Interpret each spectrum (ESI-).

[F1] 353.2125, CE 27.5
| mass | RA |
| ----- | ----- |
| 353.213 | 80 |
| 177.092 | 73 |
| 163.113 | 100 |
Ion C23H29O3-, likely [M-H]- of C23H30O3; structure open. (p = 1.00).
Candidates for C23H30O3 [M-H]-, with the chance of each: Cc1cc(Cc2cc(C)cc(C(C)(C)C=O)c2O)c(O)c(C(C)(C)C)c1 (in silico) (10%); Cc1cc(C(C)(C)C)cc(Cc2cc(C(C)(C)C)cc(C=O)c2O)c1O (9%); Cc1cc(Cc2cc(C=O)cc(C(C)(C)C)c2O)c(O)c(C(C)(C)C)c1 (in silico) (4%); bis(3-tert-butyl-2-hydroxy-5-methylphenyl)methanone, Cc1cc(C(=O)c2cc(C)cc(C(C)(C)C)c2O)c(O)c(C(C)(C)C)c1 (3%); other (74%)
Peak assignments: 353.213 precursor; 177.092 C11H13O2-; 163.113 C11H15O-

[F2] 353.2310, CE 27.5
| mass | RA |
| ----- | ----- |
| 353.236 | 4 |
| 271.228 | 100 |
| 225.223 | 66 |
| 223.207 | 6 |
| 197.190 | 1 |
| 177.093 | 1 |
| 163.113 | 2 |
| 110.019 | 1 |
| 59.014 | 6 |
Unknown.

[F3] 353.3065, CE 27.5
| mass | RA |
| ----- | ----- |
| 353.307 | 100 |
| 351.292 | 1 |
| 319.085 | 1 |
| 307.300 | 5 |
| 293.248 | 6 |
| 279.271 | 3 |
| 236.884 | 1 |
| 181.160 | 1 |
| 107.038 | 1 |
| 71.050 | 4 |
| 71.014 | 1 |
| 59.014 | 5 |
Composition C22H41O3-; not identified further. (p = 0.95).
Peak assignments: 353.307 precursor; 307.300 C21H39O-; 293.248 C19H33O2-; 181.160 C12H21O-; 71.050 C4H7O-; 71.014 C3H3O2-; 59.014 C2H3O2-

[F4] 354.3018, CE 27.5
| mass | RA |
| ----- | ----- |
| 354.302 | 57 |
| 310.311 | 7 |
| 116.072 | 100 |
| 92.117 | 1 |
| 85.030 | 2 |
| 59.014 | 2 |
Ion C21H40NO3-, likely [M-H]- of C21H41NO3; structure open. (p = 0.84).
Candidates for C21H41NO3 [M-H]-, with the chance of each: N-Palmitoyl valine, CCCCCCCCCCCCCCCC(=O)NC(C(=O)O)C(C)C (16%); 2-(hexadecanoylamino)pentanoic acid, CCCCCCCCCCCCCCCC(=O)NC(CCC)C(=O)O (4%); other (80%)
Peak assignments: 354.302 precursor; 310.311 C20H40NO-; 116.072 C5H10NO2-

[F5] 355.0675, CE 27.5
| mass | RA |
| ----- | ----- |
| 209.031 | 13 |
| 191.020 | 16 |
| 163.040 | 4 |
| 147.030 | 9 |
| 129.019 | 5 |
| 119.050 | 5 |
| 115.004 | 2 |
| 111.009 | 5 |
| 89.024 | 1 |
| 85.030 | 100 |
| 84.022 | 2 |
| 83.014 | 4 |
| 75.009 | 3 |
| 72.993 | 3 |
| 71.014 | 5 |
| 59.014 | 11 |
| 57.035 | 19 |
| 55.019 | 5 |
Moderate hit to Coumaroyl + C6H9O8, O=C(C=Cc1ccc(O)cc1)OC(C(=O)O)C(O)C(O)C(O)C(=O)O; C15H16O10 as [M-H]-. The formula is firmer than the structure.
Peak assignments: 209.031 C6H9O8-; 191.020 C6H7O7-; 163.040 C9H7O3-; 147.030 C5H7O5-; 111.009 C5H3O3-; 89.024 C3H5O3-; 85.030 C4H5O2-; 75.009 C2H3O3-; 71.014 C3H3O2-; 59.014 C2H3O2-

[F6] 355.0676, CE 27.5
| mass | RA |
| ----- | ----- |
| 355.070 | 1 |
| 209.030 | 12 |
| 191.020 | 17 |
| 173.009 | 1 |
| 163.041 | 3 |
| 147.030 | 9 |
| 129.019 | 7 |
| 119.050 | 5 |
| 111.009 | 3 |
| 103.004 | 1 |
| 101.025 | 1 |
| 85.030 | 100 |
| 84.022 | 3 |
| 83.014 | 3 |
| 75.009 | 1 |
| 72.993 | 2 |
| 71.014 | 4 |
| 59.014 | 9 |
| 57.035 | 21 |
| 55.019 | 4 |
C15H16O10, [M-H]-: Coumaroyl + C6H9O8 or an isomer (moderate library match). O=C(C=Cc1ccc(O)cc1)OC(C(=O)O)C(O)C(O)C(O)C(=O)O.
Peak assignments: 355.070 precursor; 209.030 C6H9O8-; 191.020 C6H7O7-; 147.030 C5H7O5-; 129.019 C5H5O4-; 119.050 C8H7O-; 85.030 C4H5O2-

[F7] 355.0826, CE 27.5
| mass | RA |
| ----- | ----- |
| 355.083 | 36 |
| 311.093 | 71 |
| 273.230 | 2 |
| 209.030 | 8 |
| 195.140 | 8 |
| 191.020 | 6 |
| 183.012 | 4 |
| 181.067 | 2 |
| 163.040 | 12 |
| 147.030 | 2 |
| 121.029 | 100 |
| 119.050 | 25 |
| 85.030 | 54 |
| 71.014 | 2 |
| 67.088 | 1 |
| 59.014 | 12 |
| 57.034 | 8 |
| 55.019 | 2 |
Ion C19H15O7-, likely [M-H]- of C19H16O7; structure open. (p = 0.88).
Candidates for C19H16O7 [M-H]-, with the chance of each: 4-[2-(4-acetylbenzoyl)oxyethoxycarbonyl]benzoic acid, CC(=O)c1ccc(C(=O)OCCOC(=O)c2ccc(C(=O)O)cc2)cc1 (28%); other (72%)
Peak assignments: 355.083 precursor; 311.093 C18H15O5-; 191.020 C6H7O7-; 163.040 C9H7O3-; 121.029 C7H5O2-; 119.050 C8H7O-; 85.030 C4H5O2-; 59.014 C2H3O2-; 57.034 C3H5O-

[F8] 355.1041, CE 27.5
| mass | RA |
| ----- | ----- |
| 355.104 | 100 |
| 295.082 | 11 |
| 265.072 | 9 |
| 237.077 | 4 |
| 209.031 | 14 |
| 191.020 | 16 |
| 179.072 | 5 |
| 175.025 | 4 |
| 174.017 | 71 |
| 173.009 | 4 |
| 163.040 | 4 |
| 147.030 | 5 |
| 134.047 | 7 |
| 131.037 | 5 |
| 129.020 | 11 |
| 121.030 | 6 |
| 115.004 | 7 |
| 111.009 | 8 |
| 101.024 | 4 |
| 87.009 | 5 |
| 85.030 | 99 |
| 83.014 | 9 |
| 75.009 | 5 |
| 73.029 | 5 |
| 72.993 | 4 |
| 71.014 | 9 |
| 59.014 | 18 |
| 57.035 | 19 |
Composition C16H19O9-; not identified further. (p = 0.96).
Peak assignments: 355.104 precursor; 295.082 C14H15O7-; 265.072 C13H13O6-; 237.077 C12H13O5-; 209.031 C6H9O8-; 191.020 C6H7O7-; 179.072 C10H11O3-; 175.025 C6H7O6-; 174.017 C6H6O6-•; 163.040 C9H7O3-; 147.030 C5H7O5-; 129.020 C5H5O4-; 121.030 C7H5O2-; 115.004 C4H3O4-; 111.009 C5H3O3-; 101.024 C4H5O3-; 87.009 C3H3O3-; 85.030 C4H5O2-; 83.014 C4H3O2-; 75.009 C2H3O3-; 73.029 C3H5O2-; 72.993 C2HO3-; 71.014 C3H3O2-; 59.014 C2H3O2-; 57.035 C3H5O-

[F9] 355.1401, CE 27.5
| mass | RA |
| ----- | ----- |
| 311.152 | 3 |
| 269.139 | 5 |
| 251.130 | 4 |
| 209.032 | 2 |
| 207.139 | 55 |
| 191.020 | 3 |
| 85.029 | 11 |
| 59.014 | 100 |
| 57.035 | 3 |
Ion C17H23O8-, likely [M-H]- of C17H24O8; structure open. (p = 0.85).
Peak assignments: 269.139 C14H21O5-; 207.139 C13H19O2-; 85.029 C4H5O2-; 59.014 C2H3O2-

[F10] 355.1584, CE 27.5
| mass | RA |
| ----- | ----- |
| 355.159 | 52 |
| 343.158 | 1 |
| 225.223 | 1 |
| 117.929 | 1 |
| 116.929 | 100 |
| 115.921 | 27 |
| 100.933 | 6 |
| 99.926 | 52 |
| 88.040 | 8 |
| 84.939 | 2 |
Unknown.

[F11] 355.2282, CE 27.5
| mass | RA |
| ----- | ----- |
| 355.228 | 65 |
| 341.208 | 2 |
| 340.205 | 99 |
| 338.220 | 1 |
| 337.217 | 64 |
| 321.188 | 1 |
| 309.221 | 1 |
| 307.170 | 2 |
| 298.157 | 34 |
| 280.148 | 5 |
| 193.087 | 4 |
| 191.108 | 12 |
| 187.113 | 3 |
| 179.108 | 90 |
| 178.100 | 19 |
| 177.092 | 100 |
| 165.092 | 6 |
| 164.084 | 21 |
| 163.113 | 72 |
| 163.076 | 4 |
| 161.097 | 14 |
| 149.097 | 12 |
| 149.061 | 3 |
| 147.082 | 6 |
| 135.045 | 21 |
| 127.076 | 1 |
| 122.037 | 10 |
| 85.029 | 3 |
Ion C23H31O3-, likely [M-H]- of C23H32O3; structure open. (p = 0.99).
Peak assignments: 355.228 precursor; 340.205 C22H28O3-•; 337.217 C23H29O2-; 298.157 C19H22O3-•; 193.087 C11H13O3-; 191.108 C12H15O2-; 179.108 C11H15O2-; 178.100 C11H14O2-•; 177.092 C11H13O2-; 165.092 C10H13O2-; 164.084 C10H12O2-•; 163.113 C11H15O-; 163.076 C10H11O2-; 161.097 C11H13O-; 149.097 C10H13O-; 147.082 C10H11O-; 135.045 C8H7O2-; 122.037 C7H6O2-•

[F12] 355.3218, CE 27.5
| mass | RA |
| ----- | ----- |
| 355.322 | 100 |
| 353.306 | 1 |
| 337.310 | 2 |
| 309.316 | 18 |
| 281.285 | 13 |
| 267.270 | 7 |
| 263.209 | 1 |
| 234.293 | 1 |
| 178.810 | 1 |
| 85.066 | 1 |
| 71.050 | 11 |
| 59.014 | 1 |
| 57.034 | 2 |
Composition C22H43O3-; not identified further. (p = 1.00).
Peak assignments: 355.322 precursor; 337.310 C22H41O2-; 309.316 C21H41O-; 281.285 C19H37O-; 267.270 C18H35O-; 85.066 C5H9O-; 71.050 C4H7O-; 59.014 C2H3O2-; 57.034 C3H5O-

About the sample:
Organism listed for the study: Glycine max
Acquired on: Q Exactive
Data set: Reference metabolome of Glycine max, several tissues, redundant spectra removed
